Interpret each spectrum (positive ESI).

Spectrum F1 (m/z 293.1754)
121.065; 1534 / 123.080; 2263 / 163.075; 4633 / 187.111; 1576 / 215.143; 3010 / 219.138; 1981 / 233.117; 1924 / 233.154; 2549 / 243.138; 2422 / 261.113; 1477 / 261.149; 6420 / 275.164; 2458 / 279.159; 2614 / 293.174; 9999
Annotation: The ion is C17H25O4+. Confidence 1.00. Observed at 494 s.
Peaks: 121.065 C8H9O+ loss of C9H16O3; 163.075 C10H11O2+ loss of C7H14O2; 187.111 C13H15O+ loss of C4H10O3; 215.143 C15H19O+ loss of C2H6O3; 219.138 C14H19O2+ loss of C3H6O2; 233.117 C14H17O3+ loss of C3H8O; 233.154 C15H21O2+ loss of C2H4O2; 243.138 C16H19O2+ loss of CH6O2; 261.149 C16H21O3+ loss of CH4O; 275.164 C17H23O3+ loss of H2O; 279.159 C16H23O4+ loss of CH2; 293.174 C17H25O4+ precursor

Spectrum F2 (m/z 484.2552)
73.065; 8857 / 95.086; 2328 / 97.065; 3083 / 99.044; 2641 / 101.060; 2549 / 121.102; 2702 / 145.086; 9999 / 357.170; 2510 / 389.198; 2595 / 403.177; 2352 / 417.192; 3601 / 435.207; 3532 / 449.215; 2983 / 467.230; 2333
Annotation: Formula C24H34O9 ([M+NH4]+), rings plus double bonds: 8. No structure assigned. Observed at 495 s.
Peaks: 73.065 C4H9O+; 95.086 C7H11+; 97.065 C6H9O+; 99.044 C5H7O2+; 101.060 C5H9O2+; 121.102 C9H13+; 145.086 C7H13O3+; 357.170 C21H25O5+ loss of C3H13NO4; 389.198 C22H29O6+ loss of C2H9NO3; 403.177 C22H27O7+ loss of C2H11NO2; 417.192 C23H29O7+ loss of CH9NO2; 449.215 C24H33O8+ loss of H2O + NH3; 467.230 C24H35O9+ loss of NH3

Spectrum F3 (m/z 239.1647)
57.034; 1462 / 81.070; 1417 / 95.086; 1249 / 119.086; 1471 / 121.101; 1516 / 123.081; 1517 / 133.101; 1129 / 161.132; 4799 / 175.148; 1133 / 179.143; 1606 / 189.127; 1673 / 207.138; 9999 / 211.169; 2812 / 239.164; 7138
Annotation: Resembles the [M+H]+ spectrum of Methyl jasmonate (CCC=CCC1C(=O)CCC1CC(=O)OC, m/z 225.1485); the precursor differs by +CH2. Formula C14H22O3, [M+H]+. Suggests one more CH2 (methylated form or homolog). The scaffold is a hypothesis. Observed at 490 s.
Peaks: 57.034 C3H5O+ loss of C11H18O2; 81.070 C6H9+ loss of C8H14O3; 95.086 C7H11+ loss of C7H12O3; 119.086 C9H11+ loss of C5H12O3; 121.101 C9H13+ loss of C5H10O3; 133.101 C10H13+ loss of C4H10O3; 161.132 C12H17+ loss of C2H6O3; 175.148 C13H19+ loss of CH2O2 + H2O; 179.143 C12H19O+ loss of C2H4O2; 189.127 C13H17O+ loss of CH6O2; 207.138 C13H19O2+ loss of CH4O; 239.164 C14H23O3+ precursor

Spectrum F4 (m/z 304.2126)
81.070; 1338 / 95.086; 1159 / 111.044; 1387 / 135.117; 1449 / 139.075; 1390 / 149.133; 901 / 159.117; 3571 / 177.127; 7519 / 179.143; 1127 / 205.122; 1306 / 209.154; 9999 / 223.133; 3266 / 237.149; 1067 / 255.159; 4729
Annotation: The ion is C15H30NO5+. Confidence 1.00. Observed at 495 s.
Peaks: 81.070 C6H9+; 95.086 C7H11+; 111.044 C6H7O2+ loss of C9H23NO3; 135.117 C10H15+ loss of C5H15NO5; 139.075 C8H11O2+ loss of C7H19NO3; 149.133 C11H17+ loss of C4H13NO5; 159.117 C12H15+ loss of C3H15NO5; 177.127 C12H17O+ loss of C3H13NO4; 179.143 C12H19O+ loss of C3H11NO4; 205.122 C13H17O2+ loss of C2H13NO3; 209.154 C13H21O2+ loss of C2H9NO3; 223.133 C13H19O3+ loss of C2H11NO2; 237.149 C14H21O3+ loss of CH9NO2; 255.159 C14H23O4+ loss of CH7NO

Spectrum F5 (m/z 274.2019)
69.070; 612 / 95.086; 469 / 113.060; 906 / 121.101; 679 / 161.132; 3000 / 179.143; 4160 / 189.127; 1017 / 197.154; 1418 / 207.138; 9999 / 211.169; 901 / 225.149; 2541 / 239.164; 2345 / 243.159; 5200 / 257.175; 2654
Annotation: The ion is C14H28NO4+. Confidence 1.00. Observed at 492 s.
Peaks: 69.070 C5H9+; 95.086 C7H11+ loss of C7H17NO4; 113.060 C6H9O2+ loss of C8H19NO2; 121.101 C9H13+ loss of C5H15NO4; 161.132 C12H17+ loss of C2H11NO4; 179.143 C12H19O+ loss of C2H9NO3; 189.127 C13H17O+ loss of CH11NO3; 197.154 C12H21O2+ loss of C2H7NO2; 207.138 C13H19O2+ loss of CH9NO2; 211.169 C13H23O2+ loss of CH5NO2; 225.149 C13H21O3+ loss of CH7NO; 239.164 C14H23O3+ loss of H2O + NH3; 243.159 C13H23O4+ loss of CH5N; 257.175 C14H25O4+ loss of NH3

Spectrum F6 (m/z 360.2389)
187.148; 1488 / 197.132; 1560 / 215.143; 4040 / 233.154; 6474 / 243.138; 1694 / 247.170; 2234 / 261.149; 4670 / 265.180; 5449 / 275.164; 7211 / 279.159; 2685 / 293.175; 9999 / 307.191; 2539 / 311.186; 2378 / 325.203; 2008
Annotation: C18H34NO6+; most likely C18H30O6 as [M+NH4]+. No structure assigned. Confidence 0.99. Observed at 491 s.
Peaks: 187.148 C14H19+ loss of C4H15NO6; 197.132 C15H17+ loss of C3H17NO6; 215.143 C15H19O+ loss of C3H15NO5; 233.154 C15H21O2+ loss of C3H13NO4; 243.138 C16H19O2+ loss of C2H15NO4; 247.170 C16H23O2+ loss of C2H11NO4; 261.149 C16H21O3+ loss of C2H13NO3; 265.180 C16H25O3+ loss of C2H9NO3; 275.164 C17H23O3+ loss of CH11NO3; 279.159 C16H23O4+ loss of C2H11NO2; 293.175 C17H25O4+ loss of CH9NO2; 307.191 C18H27O4+ loss of 2 H2O + NH3; 311.186 C17H27O5+ loss of CH7NO; 325.203 C18H29O5+ loss of H2O + NH3

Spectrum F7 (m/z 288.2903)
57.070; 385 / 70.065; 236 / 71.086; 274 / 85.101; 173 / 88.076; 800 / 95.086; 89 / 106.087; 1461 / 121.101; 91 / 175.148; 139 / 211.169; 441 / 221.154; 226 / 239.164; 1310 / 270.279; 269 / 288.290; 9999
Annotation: The ion is C17H38NO2+. Confidence 0.99. Observed at 496 s.
Peaks: 57.070 C4H9+; 71.086 C5H11+; 85.101 C6H13+; 95.086 C7H11+ loss of C10H27NO2; 121.101 C9H13+ loss of C8H25NO2; 270.279 C17H36NO+ loss of H2O; 288.290 C17H38NO2+ precursor

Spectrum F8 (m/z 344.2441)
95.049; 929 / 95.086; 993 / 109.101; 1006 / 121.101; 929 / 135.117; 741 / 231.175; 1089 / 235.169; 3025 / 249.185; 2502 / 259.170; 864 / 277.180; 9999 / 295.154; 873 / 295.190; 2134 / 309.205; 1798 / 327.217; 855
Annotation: The ion is C18H34NO5+. Confidence 1.00. Observed at 494 s.
Peaks: 95.049 C6H7O+; 95.086 C7H11+; 109.101 C8H13+; 121.101 C9H13+; 135.117 C10H15+; 231.175 C16H23O+ loss of C2H11NO4; 235.169 C15H23O2+ loss of C3H11NO3; 249.185 C16H25O2+ loss of C2H9NO3; 259.170 C17H23O2+ loss of CH11NO3; 277.180 C17H25O3+ loss of CH9NO2; 295.190 C17H27O4+ loss of CH7NO; 309.205 C18H29O4+ loss of H2O + NH3; 327.217 C18H31O5+ loss of NH3

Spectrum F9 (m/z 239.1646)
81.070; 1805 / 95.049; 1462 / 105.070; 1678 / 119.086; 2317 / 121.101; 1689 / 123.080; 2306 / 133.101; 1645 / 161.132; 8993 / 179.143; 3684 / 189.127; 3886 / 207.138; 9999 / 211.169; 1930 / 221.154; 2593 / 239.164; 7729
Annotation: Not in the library, but it fragments like Methyl jasmonate (CCC=CCC1C(=O)CCC1CC(=O)OC) offset by +14.0157 = +CH2. Likely C14H22O3, observed as [M+H]+. Suggests one more CH2 (methylated form or homolog). Treat the relationship as a lead only. Co-elutes with F5, which gives this ion as a fragment: possibly formed in the source. Observed at 496 s.
Peaks: 81.070 C6H9+ loss of C8H14O3; 95.049 C6H7O+ loss of C8H16O2; 105.070 C8H9+ loss of C6H14O3; 119.086 C9H11+ loss of C5H12O3; 121.101 C9H13+ loss of C5H10O3; 133.101 C10H13+ loss of C4H10O3; 161.132 C12H17+ loss of C2H6O3; 179.143 C12H19O+ loss of C2H4O2; 189.127 C13H17O+ loss of CH6O2; 207.138 C13H19O2+ loss of CH4O; 221.154 C14H21O2+ loss of H2O; 239.164 C14H23O3+ precursor

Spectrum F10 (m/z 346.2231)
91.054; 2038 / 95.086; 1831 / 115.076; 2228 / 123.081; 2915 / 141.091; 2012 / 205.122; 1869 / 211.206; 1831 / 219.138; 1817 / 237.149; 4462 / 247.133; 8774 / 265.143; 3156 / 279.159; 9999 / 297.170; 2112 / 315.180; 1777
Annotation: C17H32NO6+; most likely C17H28O6 as [M+NH4]+. No structure assigned. Confidence 0.90. Observed at 493 s.
Peaks: 91.054 C7H7+; 95.086 C7H11+; 115.076 C6H11O2+; 141.091 C8H13O2+; 211.206 C14H27O+ loss of C3H5NO5; 219.138 C14H19O2+ loss of C3H13NO4; 237.149 C14H21O3+ loss of C3H11NO3; 247.133 C15H19O3+ loss of C2H13NO3; 265.143 C15H21O4+ loss of C2H11NO2; 279.159 C16H23O4+ loss of CH9NO2; 297.170 C16H25O5+ loss of CH7NO; 315.180 C16H27O6+ loss of CH5N

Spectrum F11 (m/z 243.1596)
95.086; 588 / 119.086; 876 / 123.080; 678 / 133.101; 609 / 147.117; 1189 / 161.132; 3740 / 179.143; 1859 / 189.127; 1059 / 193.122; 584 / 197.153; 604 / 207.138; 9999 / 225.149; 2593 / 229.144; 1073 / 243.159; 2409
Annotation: The ion is C13H23O4+. Confidence 1.00. Observed at 491 s.
Peaks: 95.086 C7H11+ loss of C6H12O4; 119.086 C9H11+ loss of C4H12O4; 133.101 C10H13+ loss of C3H10O4; 147.117 C11H15+ loss of C2H8O4; 161.132 C12H17+ loss of CH6O4; 179.143 C12H19O+ loss of CH2O2 + H2O; 189.127 C13H17O+ loss of 3 H2O; 193.122 C12H17O2+ loss of CH6O2; 197.153 C12H21O2+ loss of CH2O2; 207.138 C13H19O2+ loss of 2 H2O; 225.149 C13H21O3+ loss of H2O; 229.144 C12H21O4+ loss of CH2; 243.159 C13H23O4+ precursor

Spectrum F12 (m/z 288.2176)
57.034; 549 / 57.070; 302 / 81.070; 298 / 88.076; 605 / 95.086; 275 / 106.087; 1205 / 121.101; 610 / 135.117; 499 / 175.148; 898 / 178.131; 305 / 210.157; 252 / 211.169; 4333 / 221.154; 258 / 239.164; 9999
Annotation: The ion is C15H30NO4+. Confidence 1.00. Observed at 492 s.
Peaks: 57.034 C3H5O+; 121.101 C9H13+ loss of C6H17NO4; 135.117 C10H15+ loss of C5H15NO4; 175.148 C13H19+ loss of C2H11NO4; 211.169 C13H23O2+ loss of C2H7NO2; 239.164 C14H23O3+ loss of CH7NO

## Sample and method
Listed for the study as a whole: environmental samples, Synechococcus
Instrument: Q Exactive
Material: marine DOM extract only
Method: positive mode, Q Exactive, MS2 DDA
Project: DOM LCMS Interlab Ring Trial - Lab 2
Accession: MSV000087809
